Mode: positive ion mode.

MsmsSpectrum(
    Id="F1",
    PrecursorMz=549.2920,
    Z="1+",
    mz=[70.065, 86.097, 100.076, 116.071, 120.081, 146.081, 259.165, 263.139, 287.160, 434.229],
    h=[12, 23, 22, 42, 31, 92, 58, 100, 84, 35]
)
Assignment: Ion C27H41N4O8+, likely [M+H]+ of C27H40N4O8; structure open. Class: Carboxylic acids and derivatives. Confidence 0.97. It comes off at 10.0 min. Collision energy 30.
Annotated peaks: 70.065 = C4H8N+; 86.097 = C5H12N+; 100.076 = C5H10NO+; 116.071 = C5H10NO2+; 120.081 = C8H10N+; 146.081 = C6H12NO3+; 259.165 = C12H23N2O4+; 263.139 = C14H19N2O3+; 287.160 = C13H23N2O5+; 434.229 = C22H32N3O6+ (loss of C5H9NO2)

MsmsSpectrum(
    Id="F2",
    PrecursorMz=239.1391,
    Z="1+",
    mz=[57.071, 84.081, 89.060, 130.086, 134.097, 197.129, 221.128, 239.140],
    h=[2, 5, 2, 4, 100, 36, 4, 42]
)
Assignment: Ion C12H19N2O3+, likely [M+H]+ of C12H18N2O3; structure open. Class: Carboxylic acids and derivatives. Confidence 0.98. It comes off at 10.0 min. Collision energy 30.
Annotated peaks: 84.081 = C5H10N+ (loss of C7H9NO3); 134.097 = C9H12N+ (loss of C3H7NO3); 197.129 = C10H17N2O2+ (loss of C2H2O); 239.140 = precursor
Possible structures for C12H18N2O3 [M+H]+ (probability): CC(=O)NC(CCCCn1cccc1)C(=O)O (in silico) 13%; CC(=O)c1cccn1CCCCC(N)C(=O)O (in silico) 6%; something else 81%

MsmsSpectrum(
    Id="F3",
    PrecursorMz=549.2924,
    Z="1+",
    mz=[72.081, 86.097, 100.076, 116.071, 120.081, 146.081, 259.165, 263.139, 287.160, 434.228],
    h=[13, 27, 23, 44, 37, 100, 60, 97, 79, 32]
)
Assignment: Ion C27H41N4O8+, likely [M+H]+ of C27H40N4O8; structure open. Confidence 0.97. It comes off at 10.0 min. Collision energy 30.
Annotated peaks: 72.081 = C4H10N+; 86.097 = C5H12N+; 100.076 = C5H10NO+; 116.071 = C5H10NO2+; 120.081 = C8H10N+; 146.081 = C6H12NO3+; 259.165 = C12H23N2O4+; 263.139 = C14H19N2O3+; 287.160 = C13H23N2O5+; 434.228 = C22H32N3O6+ (loss of C5H9NO2)

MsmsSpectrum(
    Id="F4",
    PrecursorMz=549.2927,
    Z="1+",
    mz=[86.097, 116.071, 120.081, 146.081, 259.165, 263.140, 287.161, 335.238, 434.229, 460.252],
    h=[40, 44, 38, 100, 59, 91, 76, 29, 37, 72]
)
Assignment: Ion C27H41N4O8+, likely [M+H]+ of C27H40N4O8; structure open. Class: Carboxylic acids and derivatives. Confidence 0.93. It comes off at 10.1 min. Collision energy 30.
Annotated peaks: 86.097 = C5H12N+; 116.071 = C5H10NO2+; 120.081 = C8H10N+; 146.081 = C6H12NO3+; 259.165 = C12H23N2O4+; 263.140 = C14H19N2O3+; 287.161 = C13H23N2O5+; 335.238 = C24H31O+; 434.229 = C22H32N3O6+ (loss of C5H9NO2); 460.252 = C20H36N4O8+•

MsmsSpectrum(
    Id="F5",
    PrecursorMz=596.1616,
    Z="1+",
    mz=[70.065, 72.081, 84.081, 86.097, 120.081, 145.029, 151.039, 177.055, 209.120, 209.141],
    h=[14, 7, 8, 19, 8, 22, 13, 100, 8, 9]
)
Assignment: The ion is C26H30NO15+. Confidence 0.96. It comes off at 10.1 min. Collision energy 30.
Annotated peaks: 145.029 = C9H5O2+; 151.039 = C8H7O3+; 177.055 = C10H9O3+

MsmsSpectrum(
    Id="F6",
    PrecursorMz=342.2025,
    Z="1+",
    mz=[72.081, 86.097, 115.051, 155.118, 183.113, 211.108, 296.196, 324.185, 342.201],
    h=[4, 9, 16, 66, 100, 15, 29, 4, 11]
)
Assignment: The ion is C16H28N3O5+. Confidence 1.00. It comes off at 10.2 min. Collision energy 30.
Annotated peaks: 86.097 = C5H12N+; 115.051 = C4H7N2O2+; 155.118 = C8H15N2O+ (loss of C8H13NO4); 183.113 = C9H15N2O2+ (loss of C7H13NO3); 211.108 = C10H15N2O3+ (loss of C6H13NO2); 296.196 = C15H26N3O3+ (loss of CH2O2); 342.201 = precursor

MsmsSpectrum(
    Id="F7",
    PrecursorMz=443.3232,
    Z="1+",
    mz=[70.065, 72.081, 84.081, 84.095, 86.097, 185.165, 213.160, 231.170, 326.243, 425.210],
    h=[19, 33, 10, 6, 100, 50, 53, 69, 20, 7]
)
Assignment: Ion C22H43N4O5+, likely [M+H]+ of C22H42N4O5; structure open. Class: Polypeptides. Confidence 0.97. It comes off at 10.2 min. Collision energy 30.
Annotated peaks: 70.065 = C4H8N+; 72.081 = C4H10N+; 84.081 = C5H10N+; 86.097 = C5H12N+; 185.165 = C10H21N2O+; 213.160 = C11H21N2O2+; 231.170 = C11H23N2O3+; 326.243 = C17H32N3O3+ (loss of C5H11NO2)
Possible structures for C22H42N4O5 [M+H]+ (probability): CC(C)CC(NC(=O)C(NC(=O)C(CC(C)C)NC(=O)C(N)C(C)C)C(C)C)C(=O)O 11%; something else 89%

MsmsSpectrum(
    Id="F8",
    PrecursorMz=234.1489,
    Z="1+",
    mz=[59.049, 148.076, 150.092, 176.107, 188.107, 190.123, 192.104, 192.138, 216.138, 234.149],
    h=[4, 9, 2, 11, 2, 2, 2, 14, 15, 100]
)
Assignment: The ion is C14H20NO2+. Confidence 0.97. It comes off at 10.2 min. Collision energy 30.
Annotated peaks: 59.049 = C3H7O+ (loss of C11H13NO); 148.076 = C9H10NO+ (loss of C5H10O); 150.092 = C9H12NO+ (loss of C5H8O); 176.107 = C11H14NO+ (loss of C3H6O); 188.107 = C12H14NO+ (loss of C2H6O); 190.123 = C12H16NO+ (loss of C2H4O); 192.138 = C12H18NO+ (loss of C2H2O); 216.138 = C14H18NO+ (loss of H2O); 234.149 = precursor

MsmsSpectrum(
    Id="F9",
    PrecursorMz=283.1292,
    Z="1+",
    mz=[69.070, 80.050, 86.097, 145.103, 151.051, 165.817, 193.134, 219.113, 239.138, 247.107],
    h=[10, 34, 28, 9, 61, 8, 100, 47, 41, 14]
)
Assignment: Ion C13H19N2O5+, likely [M+H]+ of C13H18N2O5; structure open. Class: Carboxylic acids and derivatives. Confidence 0.98. It comes off at 10.2 min. Collision energy 30.
Annotated peaks: 69.070 = C5H9+; 80.050 = C5H6N+; 86.097 = C5H12N+ (loss of C8H7NO5); 151.051 = C7H7N2O2+ (loss of C6H12O3); 193.134 = C11H17N2O+ (loss of C2H2O4); 219.113 = C12H15N2O2+ (loss of CH2O2 + H2O); 239.138 = C12H19N2O3+ (loss of CO2); 247.107 = C13H15N2O3+ (loss of 2 H2O)
Possible structures for C13H18N2O5 [M+H]+ (probability): CCC(C)C(NC(=O)Cn1cccc1C(=O)O)C(=O)O (in silico) 13%; something else 87%

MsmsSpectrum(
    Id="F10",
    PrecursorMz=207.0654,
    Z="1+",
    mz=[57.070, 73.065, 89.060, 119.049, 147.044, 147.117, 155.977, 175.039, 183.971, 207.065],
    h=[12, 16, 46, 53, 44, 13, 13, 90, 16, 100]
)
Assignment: The ion is C11H11O4+. Class: Cinnamic acids and derivatives. Confidence 1.00. It comes off at 10.3 min. Collision energy 30.
Annotated peaks: 119.049 = C8H7O+ (loss of C3H4O3); 147.044 = C9H7O2+ (loss of C2H4O2); 175.039 = C10H7O3+ (loss of CH4O); 207.065 = precursor

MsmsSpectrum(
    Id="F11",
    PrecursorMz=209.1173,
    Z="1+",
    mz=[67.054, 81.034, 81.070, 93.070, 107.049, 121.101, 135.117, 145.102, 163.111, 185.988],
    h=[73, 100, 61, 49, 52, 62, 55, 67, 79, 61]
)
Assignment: The ion is C12H17O3+. Confidence 1.00. It comes off at 10.3 min. Collision energy 30.
Annotated peaks: 67.054 = C5H7+ (loss of C7H10O3); 81.034 = C5H5O+ (loss of C7H12O2); 81.070 = C6H9+ (loss of C6H8O3); 93.070 = C7H9+ (loss of C5H8O3); 107.049 = C7H7O+ (loss of C5H10O2); 121.101 = C9H13+ (loss of C3H4O3); 135.117 = C10H15+ (loss of C2H2O3); 145.102 = C11H13+ (loss of CH2O2 + H2O); 163.111 = C11H15O+ (loss of CH2O2)

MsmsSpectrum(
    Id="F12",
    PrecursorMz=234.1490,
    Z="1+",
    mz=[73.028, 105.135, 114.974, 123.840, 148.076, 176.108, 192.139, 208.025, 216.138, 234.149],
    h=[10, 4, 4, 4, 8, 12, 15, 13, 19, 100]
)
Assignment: The ion is C14H20NO2+. Confidence 0.97. It comes off at 10.3 min. Collision energy 30.
Annotated peaks: 73.028 = C3H5O2+ (loss of C11H15N); 148.076 = C9H10NO+ (loss of C5H10O); 176.108 = C11H14NO+ (loss of C3H6O); 192.139 = C12H18NO+ (loss of C2H2O); 216.138 = C14H18NO+ (loss of H2O); 234.149 = precursor

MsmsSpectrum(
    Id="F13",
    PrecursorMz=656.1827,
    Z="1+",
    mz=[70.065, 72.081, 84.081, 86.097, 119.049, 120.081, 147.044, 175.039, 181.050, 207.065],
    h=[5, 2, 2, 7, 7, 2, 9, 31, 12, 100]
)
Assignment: The ion is C28H34NO17+. Confidence 0.96. It comes off at 10.4 min. Collision energy 30.
Annotated peaks: 119.049 = C8H7O+; 147.044 = C9H7O2+; 175.039 = C10H7O3+; 181.050 = C9H9O4+; 207.065 = C11H11O4+

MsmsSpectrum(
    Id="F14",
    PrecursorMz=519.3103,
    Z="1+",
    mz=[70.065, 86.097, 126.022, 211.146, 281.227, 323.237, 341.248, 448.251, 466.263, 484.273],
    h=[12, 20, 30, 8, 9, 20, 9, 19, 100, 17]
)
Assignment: Ion C25H47N2O7S+, likely [M+NH4]+ of C25H43NO7S; structure open. Confidence 0.93. It comes off at 10.4 min. Collision energy 30.
Annotated peaks: 70.065 = C4H8N+; 86.097 = C5H12N+; 126.022 = C2H8NO3S+; 281.227 = C21H29+; 341.248 = C23H33O2+ (loss of C2H14N2O5S); 448.251 = C25H38NO4S+ (loss of H9NO3); 466.263 = C25H40NO5S+ (loss of 2 H2O + NH3); 484.273 = C25H42NO6S+ (loss of H2O + NH3)
Possible structures for C25H43NO7S [M+NH4]+ (probability): CC(CC(=O)NCCS(=O)(=O)O)C1CCC2C3C(O)C(O)C4CC(O)CCC4(C)C3CCC12C (in silico) 15%; CC(CC(=O)NCCS(=O)(=O)O)C1CCC2C3C(O)CC4CC(O)CCC4(C)C3CC(O)C12C 5%; something else 80%

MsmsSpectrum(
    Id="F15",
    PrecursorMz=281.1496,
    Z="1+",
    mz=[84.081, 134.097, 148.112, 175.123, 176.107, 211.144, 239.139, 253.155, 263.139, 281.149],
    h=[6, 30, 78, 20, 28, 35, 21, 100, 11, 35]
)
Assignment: Ion C14H21N2O4+, likely [M+H]+ of C14H20N2O4; structure open. Confidence 0.79. It comes off at 10.5 min. Collision energy 30.
Annotated peaks: 84.081 = C5H10N+ (loss of C9H11NO4); 134.097 = C9H12N+ (loss of C5H9NO4); 148.112 = C10H14N+ (loss of C4H7NO4); 175.123 = C11H15N2+ (loss of C3H6O4); 176.107 = C11H14NO+ (loss of C3H7NO3); 211.144 = C11H19N2O2+ (loss of C3H2O2); 239.139 = C12H19N2O3+ (loss of C2H2O); 253.155 = C13H21N2O3+ (loss of CO); 263.139 = C14H19N2O3+ (loss of H2O); 281.149 = precursor
Possible structures for C14H20N2O4 [M+H]+ (probability): CC(=O)NC(CCCCn1c(C)ccc1C=O)C(=O)O (in silico) 17%; something else 83%

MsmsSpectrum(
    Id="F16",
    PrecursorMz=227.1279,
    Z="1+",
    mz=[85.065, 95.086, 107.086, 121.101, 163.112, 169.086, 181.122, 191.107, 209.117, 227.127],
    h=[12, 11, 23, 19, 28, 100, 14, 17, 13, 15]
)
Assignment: The ion is C12H19O4+. Confidence 1.00. It comes off at 10.5 min. Collision energy 30.
Annotated peaks: 85.065 = C5H9O+ (loss of C7H10O3); 95.086 = C7H11+ (loss of C5H8O4); 107.086 = C8H11+ (loss of C4H8O4); 121.101 = C9H13+ (loss of C3H6O4); 163.112 = C11H15O+ (loss of CH2O2 + H2O); 169.086 = C9H13O3+ (loss of C3H6O); 181.122 = C11H17O2+ (loss of CH2O2); 191.107 = C12H15O2+ (loss of 2 H2O); 209.117 = C12H17O3+ (loss of H2O); 227.127 = precursor

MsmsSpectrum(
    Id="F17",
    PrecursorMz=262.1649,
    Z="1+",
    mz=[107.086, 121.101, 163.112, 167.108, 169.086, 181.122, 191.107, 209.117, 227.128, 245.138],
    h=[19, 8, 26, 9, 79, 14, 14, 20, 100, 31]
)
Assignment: Ion C12H24NO5+, likely [M+NH4]+ of C12H20O5; structure open. Confidence 0.94. It comes off at 10.5 min. Collision energy 30.
Annotated peaks: 107.086 = C8H11+ (loss of C4H13NO5); 121.101 = C9H13+ (loss of C3H11NO5); 163.112 = C11H15O+ (loss of CH9NO4); 167.108 = C10H15O2+ (loss of C2H9NO3); 169.086 = C9H13O3+ (loss of C3H11NO2); 181.122 = C11H17O2+ (loss of CH7NO3); 191.107 = C12H15O2+ (loss of H9NO3); 209.117 = C12H17O3+ (loss of 2 H2O + NH3); 227.128 = C12H19O4+ (loss of H2O + NH3); 245.138 = C12H21O5+ (loss of NH3)

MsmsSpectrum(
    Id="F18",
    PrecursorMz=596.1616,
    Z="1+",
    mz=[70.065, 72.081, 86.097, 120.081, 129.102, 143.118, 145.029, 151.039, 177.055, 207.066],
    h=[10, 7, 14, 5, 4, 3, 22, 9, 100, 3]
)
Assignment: The ion is C26H30NO15+. Confidence 0.96. It comes off at 10.5 min. Collision energy 30.
Annotated peaks: 145.029 = C9H5O2+; 151.039 = C8H7O3+; 177.055 = C10H9O3+

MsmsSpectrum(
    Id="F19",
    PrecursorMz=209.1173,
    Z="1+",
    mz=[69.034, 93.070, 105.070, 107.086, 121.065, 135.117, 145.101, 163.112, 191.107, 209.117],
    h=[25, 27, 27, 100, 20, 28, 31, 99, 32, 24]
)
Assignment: The ion is C12H17O3+. Confidence 1.00. It comes off at 10.5 min. Collision energy 30.
Annotated peaks: 69.034 = C4H5O+ (loss of C8H12O2); 93.070 = C7H9+ (loss of C5H8O3); 105.070 = C8H9+ (loss of C4H8O3); 107.086 = C8H11+ (loss of C4H6O3); 121.065 = C8H9O+ (loss of C4H8O2); 135.117 = C10H15+ (loss of C2H2O3); 145.101 = C11H13+ (loss of CH2O2 + H2O); 163.112 = C11H15O+ (loss of CH2O2); 191.107 = C12H15O2+ (loss of H2O); 209.117 = precursor

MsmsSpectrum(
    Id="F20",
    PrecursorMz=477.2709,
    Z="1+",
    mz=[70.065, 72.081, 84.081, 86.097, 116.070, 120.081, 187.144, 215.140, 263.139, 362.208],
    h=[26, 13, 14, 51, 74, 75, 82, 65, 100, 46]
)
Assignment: Ion C24H37N4O6+, likely [M+H]+ of C24H36N4O6; structure open. Class: Polypeptides. Confidence 0.98. It comes off at 10.5 min. Collision energy 30.
Annotated peaks: 70.065 = C4H8N+; 72.081 = C4H10N+; 84.081 = C5H10N+; 86.097 = C5H12N+; 116.070 = C5H10NO2+; 120.081 = C8H10N+; 187.144 = C9H19N2O2+; 215.140 = C10H19N2O3+; 263.139 = C14H19N2O3+; 362.208 = C19H28N3O4+ (loss of C5H9NO2)
Possible structures for C24H36N4O6 [M+H]+ (probability): CCC(C)C(NC(=O)C(N)C(C)O)C(=O)NC(Cc1ccccc1)C(=O)N1CCCC1C(=O)O (in silico) 19%; CC(C)CC(NC(=O)C(N)C(C)O)C(=O)NC(Cc1ccccc1)C(=O)N1CCCC1C(=O)O (in silico) 3%; something else 78%

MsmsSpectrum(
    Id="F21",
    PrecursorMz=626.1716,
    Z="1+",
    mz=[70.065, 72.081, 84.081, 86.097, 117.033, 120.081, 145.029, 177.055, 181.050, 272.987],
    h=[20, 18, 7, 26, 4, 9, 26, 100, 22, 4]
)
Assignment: The ion is C27H32NO16+. Confidence 0.99. It comes off at 10.6 min. Collision energy 30.
Annotated peaks: 145.029 = C9H5O2+; 177.055 = C10H9O3+; 181.050 = C9H9O4+

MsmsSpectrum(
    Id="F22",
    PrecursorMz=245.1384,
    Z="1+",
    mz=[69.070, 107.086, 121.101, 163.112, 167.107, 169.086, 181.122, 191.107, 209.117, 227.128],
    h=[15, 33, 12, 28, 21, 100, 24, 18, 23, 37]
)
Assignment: Ion C12H21O5+, likely [M+H]+ of C12H20O5; structure open. Confidence 0.88. It comes off at 10.6 min. Collision energy 30.
Annotated peaks: 69.070 = C5H9+ (loss of C7H12O5); 107.086 = C8H11+ (loss of C4H10O5); 121.101 = C9H13+ (loss of C3H8O5); 163.112 = C11H15O+ (loss of CH6O4); 167.107 = C10H15O2+ (loss of C2H6O3); 169.086 = C9H13O3+ (loss of C3H8O2); 181.122 = C11H17O2+ (loss of CH2O2 + H2O); 191.107 = C12H15O2+ (loss of 3 H2O); 209.117 = C12H17O3+ (loss of 2 H2O); 227.128 = C12H19O4+ (loss of H2O)

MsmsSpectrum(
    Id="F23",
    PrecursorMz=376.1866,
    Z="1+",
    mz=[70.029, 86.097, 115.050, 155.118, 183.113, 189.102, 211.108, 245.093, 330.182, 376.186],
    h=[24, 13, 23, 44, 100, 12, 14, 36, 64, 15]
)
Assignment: The ion is C19H26N3O5+. Confidence 0.99. It comes off at 10.6 min. Collision energy 30.
Annotated peaks: 70.029 = C3H4NO+; 86.097 = C5H12N+; 115.050 = C4H7N2O2+; 155.118 = C8H15N2O+; 183.113 = C9H15N2O2+ (loss of C10H11NO3); 189.102 = C11H13N2O+ (loss of C8H13NO4); 211.108 = C10H15N2O3+ (loss of C9H11NO2); 245.093 = C13H13N2O3+ (loss of C6H13NO2); 330.182 = C18H24N3O3+ (loss of CH2O2); 376.186 = precursor

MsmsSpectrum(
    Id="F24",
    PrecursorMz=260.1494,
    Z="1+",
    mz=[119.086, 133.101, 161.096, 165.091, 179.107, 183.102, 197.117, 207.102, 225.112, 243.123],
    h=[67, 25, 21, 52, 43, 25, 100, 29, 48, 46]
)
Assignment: The ion is C12H22NO5+. Confidence 1.00. It comes off at 10.6 min. Collision energy 30.
Annotated peaks: 119.086 = C9H11+ (loss of C3H11NO5); 133.101 = C10H13+ (loss of C2H9NO5); 161.096 = C11H13O+ (loss of CH9NO4); 165.091 = C10H13O2+ (loss of C2H9NO3); 179.107 = C11H15O2+ (loss of CH7NO3); 183.102 = C10H15O3+ (loss of C2H7NO2); 197.117 = C11H17O3+ (loss of CH5NO2); 207.102 = C12H15O3+ (loss of 2 H2O + NH3); 225.112 = C12H17O4+ (loss of H2O + NH3); 243.123 = C12H19O5+ (loss of NH3)

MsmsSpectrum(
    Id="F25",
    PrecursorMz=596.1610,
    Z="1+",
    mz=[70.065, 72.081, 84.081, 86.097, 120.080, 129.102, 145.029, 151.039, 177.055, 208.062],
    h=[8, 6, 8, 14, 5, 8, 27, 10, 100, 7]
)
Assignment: The ion is C26H30NO15+. Confidence 0.96. It comes off at 10.6 min. Collision energy 30.
Annotated peaks: 145.029 = C9H5O2+; 151.039 = C8H7O3+; 177.055 = C10H9O3+

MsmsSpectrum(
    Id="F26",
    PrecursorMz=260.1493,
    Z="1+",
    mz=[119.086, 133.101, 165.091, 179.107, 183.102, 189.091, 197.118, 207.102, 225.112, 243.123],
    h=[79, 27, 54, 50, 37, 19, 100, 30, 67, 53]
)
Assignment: The ion is C12H22NO5+. Confidence 1.00. It comes off at 10.7 min. Collision energy 30.
Annotated peaks: 119.086 = C9H11+ (loss of C3H11NO5); 133.101 = C10H13+ (loss of C2H9NO5); 165.091 = C10H13O2+ (loss of C2H9NO3); 179.107 = C11H15O2+ (loss of CH7NO3); 183.102 = C10H15O3+ (loss of C2H7NO2); 189.091 = C12H13O2+ (loss of H9NO3); 197.118 = C11H17O3+ (loss of CH5NO2); 207.102 = C12H15O3+ (loss of 2 H2O + NH3); 225.112 = C12H17O4+ (loss of H2O + NH3); 243.123 = C12H19O5+ (loss of NH3)

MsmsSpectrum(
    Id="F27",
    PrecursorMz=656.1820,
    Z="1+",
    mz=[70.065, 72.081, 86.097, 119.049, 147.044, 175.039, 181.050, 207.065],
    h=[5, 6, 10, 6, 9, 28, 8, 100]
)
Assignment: The ion is C28H34NO17+. Class: Organooxygen compounds. Confidence 0.96. It comes off at 10.7 min. Collision energy 30.
Annotated peaks: 119.049 = C8H7O+; 147.044 = C9H7O2+; 175.039 = C10H7O3+; 181.050 = C9H9O4+; 207.065 = C11H11O4+

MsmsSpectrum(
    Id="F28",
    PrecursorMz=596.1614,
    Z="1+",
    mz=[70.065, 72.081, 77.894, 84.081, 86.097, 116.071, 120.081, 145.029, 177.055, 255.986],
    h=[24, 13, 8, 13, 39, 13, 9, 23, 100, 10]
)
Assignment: The ion is C26H30NO15+. Confidence 0.96. It comes off at 10.7 min. Collision energy 30.
Annotated peaks: 145.029 = C9H5O2+; 177.055 = C10H9O3+

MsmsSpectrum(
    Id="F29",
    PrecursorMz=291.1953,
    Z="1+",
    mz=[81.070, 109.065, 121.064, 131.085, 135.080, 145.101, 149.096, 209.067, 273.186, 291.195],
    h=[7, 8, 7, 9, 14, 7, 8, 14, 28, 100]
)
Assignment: The ion is C18H27O3+. Confidence 0.99. It comes off at 10.7 min. Collision energy 30.
Annotated peaks: 81.070 = C6H9+; 109.065 = C7H9O+ (loss of C11H18O2); 121.064 = C8H9O+ (loss of C10H18O2); 131.085 = C10H11+ (loss of C8H16O3); 135.080 = C9H11O+ (loss of C9H16O2); 145.101 = C11H13+ (loss of C7H14O3); 149.096 = C10H13O+ (loss of C8H14O2); 273.186 = C18H25O2+ (loss of H2O); 291.195 = precursor
Possible structures for C18H26O3 [M+H]+ (probability): Ecklonialactone A, CCC1OC(=O)CCCCC=CCC=CC2C1CC1OC12 16%; CCC1C=CC(=O)C1=CC=CCCCCCCCC(=O)O 7%; CCC=CC=C1C(=O)C=CC1CCCCCCCC(=O)O 5%; something else 72%

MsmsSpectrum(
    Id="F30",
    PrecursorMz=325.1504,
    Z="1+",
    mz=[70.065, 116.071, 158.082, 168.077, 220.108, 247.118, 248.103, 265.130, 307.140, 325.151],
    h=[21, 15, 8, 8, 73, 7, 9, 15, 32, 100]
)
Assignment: Ion C14H21N4O5+, likely [M+H]+ of C14H20N4O5; structure open. Class: Carboxylic acids and derivatives. Confidence 0.96. It comes off at 10.8 min. Collision energy 30.
Annotated peaks: 70.065 = C4H8N+; 116.071 = C5H10NO2+; 158.082 = C7H12NO3+ (loss of C7H9N3O2); 168.077 = C7H10N3O2+ (loss of C7H11NO3); 220.108 = C11H14N3O2+ (loss of C3H7NO3); 247.118 = C12H15N4O2+ (loss of C2H6O3); 248.103 = C12H14N3O3+ (loss of C2H7NO2); 265.130 = C12H17N4O3+ (loss of C2H4O2); 307.140 = C14H19N4O4+ (loss of H2O); 325.151 = precursor

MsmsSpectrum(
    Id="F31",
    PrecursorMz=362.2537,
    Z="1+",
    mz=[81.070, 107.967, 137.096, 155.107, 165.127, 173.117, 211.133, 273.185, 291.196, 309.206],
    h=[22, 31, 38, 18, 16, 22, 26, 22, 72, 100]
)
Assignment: Ion C18H36NO6+, likely [M+NH4]+ of C18H32O6; structure open. Confidence 0.96. It comes off at 10.8 min. Collision energy 30.
Annotated peaks: 81.070 = C6H9+; 137.096 = C9H13O+; 155.107 = C9H15O2+; 165.127 = C11H17O+ (loss of C7H19NO5); 173.117 = C9H17O3+ (loss of C9H19NO3); 273.185 = C18H25O2+ (loss of H11NO4); 291.196 = C18H27O3+ (loss of H9NO3); 309.206 = C18H29O4+ (loss of 2 H2O + NH3)

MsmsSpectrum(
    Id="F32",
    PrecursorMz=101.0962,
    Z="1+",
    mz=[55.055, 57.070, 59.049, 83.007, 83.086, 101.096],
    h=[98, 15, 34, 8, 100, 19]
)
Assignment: Ion C6H13O+, likely [M+H]+ of C6H12O; structure open. Confidence 0.74. It comes off at 10.8 min. Collision energy 30.
Annotated peaks: 55.055 = C4H7+ (loss of C2H6O); 57.070 = C4H9+ (loss of C2H4O); 59.049 = C3H7O+ (loss of C3H6); 83.086 = C6H11+ (loss of H2O); 101.096 = precursor

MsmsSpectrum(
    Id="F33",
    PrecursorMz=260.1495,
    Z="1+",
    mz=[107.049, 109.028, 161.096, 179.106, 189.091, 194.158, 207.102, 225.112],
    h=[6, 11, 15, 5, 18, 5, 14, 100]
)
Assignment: The ion is C12H22NO5+. Confidence 1.00. It comes off at 10.8 min. Collision energy 30.
Annotated peaks: 107.049 = C7H7O+ (loss of C5H15NO4); 109.028 = C6H5O2+ (loss of C6H17NO3); 161.096 = C11H13O+ (loss of CH9NO4); 179.106 = C11H15O2+ (loss of CH7NO3); 189.091 = C12H13O2+ (loss of H9NO3); 207.102 = C12H15O3+ (loss of 2 H2O + NH3); 225.112 = C12H17O4+ (loss of H2O + NH3)

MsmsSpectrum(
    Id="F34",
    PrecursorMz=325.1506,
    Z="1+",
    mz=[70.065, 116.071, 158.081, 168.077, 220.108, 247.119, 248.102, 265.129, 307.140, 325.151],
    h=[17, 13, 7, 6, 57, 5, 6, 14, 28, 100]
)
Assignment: Ion C14H21N4O5+, likely [M+H]+ of C14H20N4O5; structure open. Class: Carboxylic acids and derivatives. Confidence 0.85. It comes off at 10.8 min. Collision energy 30.
Annotated peaks: 70.065 = C4H8N+; 116.071 = C5H10NO2+; 158.081 = C7H12NO3+ (loss of C7H9N3O2); 168.077 = C7H10N3O2+ (loss of C7H11NO3); 220.108 = C11H14N3O2+ (loss of C3H7NO3); 247.119 = C12H15N4O2+ (loss of C2H6O3); 248.102 = C12H14N3O3+ (loss of C2H7NO2); 265.129 = C12H17N4O3+ (loss of C2H4O2); 307.140 = C14H19N4O4+ (loss of H2O); 325.151 = precursor

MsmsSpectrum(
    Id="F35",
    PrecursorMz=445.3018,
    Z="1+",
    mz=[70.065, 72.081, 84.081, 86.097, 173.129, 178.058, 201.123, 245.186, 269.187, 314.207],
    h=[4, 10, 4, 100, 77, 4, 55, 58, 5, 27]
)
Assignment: Ion C21H41N4O6+, likely [M+H]+ of C21H40N4O6; structure open. Confidence 0.98. It comes off at 10.8 min. Collision energy 30.
Annotated peaks: 70.065 = C4H8N+; 72.081 = C4H10N+; 86.097 = C5H12N+; 173.129 = C8H17N2O2+; 201.123 = C9H17N2O3+; 245.186 = C12H25N2O3+; 269.187 = C14H25N2O3+ (loss of C7H16N2O3); 314.207 = C15H28N3O4+ (loss of C6H13NO2)

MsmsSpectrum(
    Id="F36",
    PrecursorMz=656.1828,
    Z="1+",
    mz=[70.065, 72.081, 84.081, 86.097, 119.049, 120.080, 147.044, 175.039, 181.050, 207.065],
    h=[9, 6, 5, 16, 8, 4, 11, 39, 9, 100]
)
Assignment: Tentative composition C28H34NO17+. Confidence 0.80. It comes off at 10.8 min. Collision energy 30.
Annotated peaks: 119.049 = C8H7O+; 147.044 = C9H7O2+; 175.039 = C10H7O3+; 181.050 = C9H9O4+; 207.065 = C11H11O4+

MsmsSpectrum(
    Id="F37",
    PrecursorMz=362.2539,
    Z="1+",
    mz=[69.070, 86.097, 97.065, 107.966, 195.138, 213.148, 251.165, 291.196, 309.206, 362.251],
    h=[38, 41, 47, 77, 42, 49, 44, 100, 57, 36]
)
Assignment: The ion is C18H36NO6+. Confidence 1.00. It comes off at 10.9 min. Collision energy 30.
Annotated peaks: 69.070 = C5H9+; 97.065 = C6H9O+; 195.138 = C12H19O2+ (loss of C6H17NO4); 251.165 = C15H23O3+ (loss of C3H13NO3); 291.196 = C18H27O3+ (loss of H9NO3); 309.206 = C18H29O4+ (loss of 2 H2O + NH3); 362.251 = precursor

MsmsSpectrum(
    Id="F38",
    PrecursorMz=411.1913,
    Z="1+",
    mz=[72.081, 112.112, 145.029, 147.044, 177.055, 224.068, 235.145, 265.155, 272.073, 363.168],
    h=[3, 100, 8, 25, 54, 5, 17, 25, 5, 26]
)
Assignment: Ion C23H27N2O5+, likely [M+H]+ of C23H26N2O5; structure open. Confidence 0.99. It comes off at 10.9 min. Collision energy 30.
Annotated peaks: 112.112 = C7H14N+; 145.029 = C9H5O2+; 147.044 = C9H7O2+; 177.055 = C10H9O3+; 235.145 = C13H19N2O2+ (loss of C10H8O3); 265.155 = C14H21N2O3+ (loss of C9H6O2)
Possible structures for C23H26N2O5 [M+H]+ (probability): COc1cc(C=CC(=O)NCCCCNC(=O)C=Cc2ccc(O)cc2)ccc1O 48%; Coumaroyl feruloylputrescine, COc1cc(C=CC(=O)N(CCCCN)C(=O)C=Cc2ccc(O)cc2)ccc1O 4%; something else 48%

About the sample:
MS platform: Thermo Q Exactive Orbitrap
Preparation in this study: Intestinal contents lysed in acetonitrile/methanol/ammonium bicarbonate, proteins precipitated with methanol, dried and reconstituted; RPLC positive mode on Hypersil Gold C18, Q Exactive HF Orbitrap, 30 min gradient.
Run details: run type: pooled QC; material: Feces; chromatography: Reversed phase; Thermo Hypersil GOLD aQ (100 x 2.1mm,1.9um)
Study: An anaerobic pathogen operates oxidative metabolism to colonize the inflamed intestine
